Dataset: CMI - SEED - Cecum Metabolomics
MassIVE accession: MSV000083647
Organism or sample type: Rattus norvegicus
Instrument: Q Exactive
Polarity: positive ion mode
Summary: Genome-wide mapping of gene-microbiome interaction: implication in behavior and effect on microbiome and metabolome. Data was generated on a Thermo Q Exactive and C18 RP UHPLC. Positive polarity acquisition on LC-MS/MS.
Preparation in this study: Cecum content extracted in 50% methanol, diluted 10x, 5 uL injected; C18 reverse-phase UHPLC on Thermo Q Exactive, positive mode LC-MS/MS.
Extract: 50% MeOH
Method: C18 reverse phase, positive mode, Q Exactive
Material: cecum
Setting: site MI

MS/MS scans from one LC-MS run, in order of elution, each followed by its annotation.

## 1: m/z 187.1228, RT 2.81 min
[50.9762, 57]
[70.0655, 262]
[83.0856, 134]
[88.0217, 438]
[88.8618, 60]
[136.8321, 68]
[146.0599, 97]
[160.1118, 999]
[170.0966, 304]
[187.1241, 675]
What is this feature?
Assigned ions: 170.0966 C12H12N+, 160.1118 C11H14N+, 83.0856 C6H11+, 70.0655 C4H8N+. Ion formula C12H15N2+; adduct and structure open.

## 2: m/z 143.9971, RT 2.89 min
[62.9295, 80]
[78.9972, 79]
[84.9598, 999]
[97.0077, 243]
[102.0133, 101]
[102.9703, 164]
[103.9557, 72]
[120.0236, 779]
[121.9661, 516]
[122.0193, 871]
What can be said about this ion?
No confident match or formula.

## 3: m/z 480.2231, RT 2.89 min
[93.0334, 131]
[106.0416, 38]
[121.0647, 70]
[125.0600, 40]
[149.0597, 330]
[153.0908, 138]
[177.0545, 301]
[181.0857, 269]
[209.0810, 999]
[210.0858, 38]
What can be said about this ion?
Peaks explained: 209.0810 C11H13O4+, 149.0597 C9H9O2+. C24H34NO9+; most likely C24H30O9 as [M+NH4]+. No structure assigned.

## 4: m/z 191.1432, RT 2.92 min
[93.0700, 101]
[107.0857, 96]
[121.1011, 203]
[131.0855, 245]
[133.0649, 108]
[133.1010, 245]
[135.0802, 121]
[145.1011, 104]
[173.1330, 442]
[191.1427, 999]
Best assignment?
Peaks explained: 173.1330 C13H17+, 133.1010 C10H13+, 131.0855 C10H11+. Ion formula C13H19O+; adduct and structure open.

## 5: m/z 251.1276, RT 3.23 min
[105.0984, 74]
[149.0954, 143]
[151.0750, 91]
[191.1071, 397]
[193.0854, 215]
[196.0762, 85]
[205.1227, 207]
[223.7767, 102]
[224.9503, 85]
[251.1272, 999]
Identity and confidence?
Fragment formulas: 193.0854 C11H13O3+, 191.1071 C12H15O2+. C14H19O4+; most likely C14H18O4 as [M+H]+. No structure assigned.

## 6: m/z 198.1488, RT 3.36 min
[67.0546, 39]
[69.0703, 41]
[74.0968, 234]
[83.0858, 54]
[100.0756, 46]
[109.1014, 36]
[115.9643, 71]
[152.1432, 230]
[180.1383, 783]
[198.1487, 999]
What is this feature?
Main product ions: 180.1383 C11H18NO+, 152.1432 C10H18N+, 83.0858 C6H11+, 74.0968 C4H12N+. Ion formula C11H20NO2+; adduct and structure open.

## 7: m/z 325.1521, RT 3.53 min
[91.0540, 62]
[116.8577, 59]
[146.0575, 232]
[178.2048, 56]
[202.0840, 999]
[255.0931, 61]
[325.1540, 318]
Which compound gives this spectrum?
Ion formula C17H22N2NaO3+; adduct and structure open. Another ion of the same compound would help confirm this.

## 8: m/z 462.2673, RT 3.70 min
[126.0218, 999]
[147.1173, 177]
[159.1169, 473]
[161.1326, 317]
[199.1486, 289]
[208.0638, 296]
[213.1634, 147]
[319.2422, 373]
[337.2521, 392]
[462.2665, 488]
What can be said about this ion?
Assigned ions: 337.2521 C24H33O+, 159.1169 C12H15+, 126.0218 C2H8NO3S+. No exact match. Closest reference: taurohyocholic acid, CC(CCC(=O)NCCS(=O)(=O)O)C1CCC2C3C(O)C(O)C4CC(O)CCC4(C)C3CCC12C ([M+H-2H2O]+ 480.2778), shifted by -18.0106 (-H2O). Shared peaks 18, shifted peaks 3. That gives C26H40NO4S+. The link is tentative.

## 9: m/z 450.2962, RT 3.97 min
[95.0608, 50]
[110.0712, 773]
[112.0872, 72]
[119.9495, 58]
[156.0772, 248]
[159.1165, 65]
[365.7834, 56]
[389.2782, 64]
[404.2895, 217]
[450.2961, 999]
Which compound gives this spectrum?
Peaks explained: 404.2895 C23H38N3O3+, 156.0772 C6H10N3O2+, 112.0872 C5H10N3+, 110.0712 C5H8N3+. C24H40N3O5+; most likely C24H39N3O5 as [M+H]+. No structure assigned. Class: Carboxylic acids and derivatives.

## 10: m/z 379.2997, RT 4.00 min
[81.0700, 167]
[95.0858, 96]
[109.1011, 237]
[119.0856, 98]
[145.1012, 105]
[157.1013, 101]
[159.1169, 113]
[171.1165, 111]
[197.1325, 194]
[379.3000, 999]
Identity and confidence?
Fragments: 197.1325 C15H17+, 159.1169 C12H15+, 109.1011 C8H13+, 81.0700 C6H9+. Ion formula C27H39O+; adduct and structure open. Class: Steroids and steroid derivatives.

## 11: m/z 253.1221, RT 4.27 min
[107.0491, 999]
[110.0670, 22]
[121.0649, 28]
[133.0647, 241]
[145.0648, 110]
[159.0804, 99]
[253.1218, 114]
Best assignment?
Fragment formulas: 159.0804 C11H11O+, 145.0648 C10H9O+, 133.0647 C9H9O+, 107.0491 C7H7O+. Ion formula C17H17O2+; adduct and structure open.
Structure candidates for C17H16O2 [M+H]+, most likely first: 2,2'-spirobi[1,3-dihydroindene]-5,5'-diol, Oc1ccc2c(c1)CC1(C2)Cc2ccc(O)cc2C1, p=0.05; 1,5-bis(4-hydroxyphenyl)-1,4-pentadiene, Oc1ccc(C=CCC=Cc2ccc(O)cc2)cc1, p=0.04; Oc1ccc(CC2CC=Cc3cc(O)ccc32)cc1, p=0.03; none of these, p=0.88

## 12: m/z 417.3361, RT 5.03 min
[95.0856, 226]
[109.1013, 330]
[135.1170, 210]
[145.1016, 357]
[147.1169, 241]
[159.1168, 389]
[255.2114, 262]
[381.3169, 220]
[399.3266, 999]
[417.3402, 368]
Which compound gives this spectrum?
Ion formula C27H45O3+; adduct and structure open. Class: Steroids and steroid derivatives.

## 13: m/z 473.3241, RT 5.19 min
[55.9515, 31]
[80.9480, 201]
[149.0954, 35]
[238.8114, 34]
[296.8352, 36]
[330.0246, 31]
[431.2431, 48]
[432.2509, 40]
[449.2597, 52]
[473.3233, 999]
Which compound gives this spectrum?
Unknown.

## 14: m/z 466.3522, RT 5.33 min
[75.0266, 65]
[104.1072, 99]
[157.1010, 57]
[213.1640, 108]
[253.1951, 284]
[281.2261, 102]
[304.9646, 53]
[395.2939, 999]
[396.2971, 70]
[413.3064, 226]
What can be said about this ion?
Fragments: 413.3064 C27H41O3+, 395.2939 C27H39O2+, 253.1951 C19H25+. C27H48NO5+; most likely C27H44O5 as [M+NH4]+. No structure assigned. Class: Steroids and steroid derivatives.
Structure candidates for C27H44O5 [M+NH4]+, most likely first: CC(=CCCC(C)C1CCC2C3C(O)CC4CC(O)CCC4(C)C3CC(O)C12C)C(=O)O, p=0.39; C=CCC(CC(C)C1CCC2C3C(O)CC4CC(O)CCC4(C)C3CC(O)C12C)C(=O)O, p=0.05; CC(C=CC(C)C1CCC2C1C(O)CC1C2C(O)CC2CC(O)CCC21C)C(C)C(=O)O, p=0.04; none of these, p=0.52

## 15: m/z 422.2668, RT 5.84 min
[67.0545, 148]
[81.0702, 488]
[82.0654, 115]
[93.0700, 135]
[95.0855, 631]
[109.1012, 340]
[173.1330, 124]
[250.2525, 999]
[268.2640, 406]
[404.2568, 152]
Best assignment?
Main product ions: 250.2525 C17H32N+, 95.0855 C7H11+, 81.0702 C6H9+. Best ion formula, uncertain: C20H41NO6P+.

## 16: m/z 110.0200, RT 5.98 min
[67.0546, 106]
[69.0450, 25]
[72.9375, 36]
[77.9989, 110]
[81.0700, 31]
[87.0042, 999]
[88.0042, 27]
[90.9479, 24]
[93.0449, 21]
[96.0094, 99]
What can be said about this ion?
Not annotated.

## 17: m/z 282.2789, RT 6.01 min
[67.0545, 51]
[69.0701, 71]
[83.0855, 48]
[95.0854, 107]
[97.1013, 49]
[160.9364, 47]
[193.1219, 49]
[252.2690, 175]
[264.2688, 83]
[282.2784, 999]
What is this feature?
Assigned ions: 252.2690 C17H34N+, 95.0854 C7H11+. Ion formula C18H36NO+; adduct and structure open.

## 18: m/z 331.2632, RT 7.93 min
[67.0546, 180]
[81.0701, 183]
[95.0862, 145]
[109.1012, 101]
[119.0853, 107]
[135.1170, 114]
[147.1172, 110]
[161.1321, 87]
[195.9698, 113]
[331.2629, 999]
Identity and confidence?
Main product ions: 95.0862 C7H11+, 81.0701 C6H9+, 67.0546 C5H7+. Ion formula C22H35O2+; adduct and structure open. Class: Fatty Acyls.
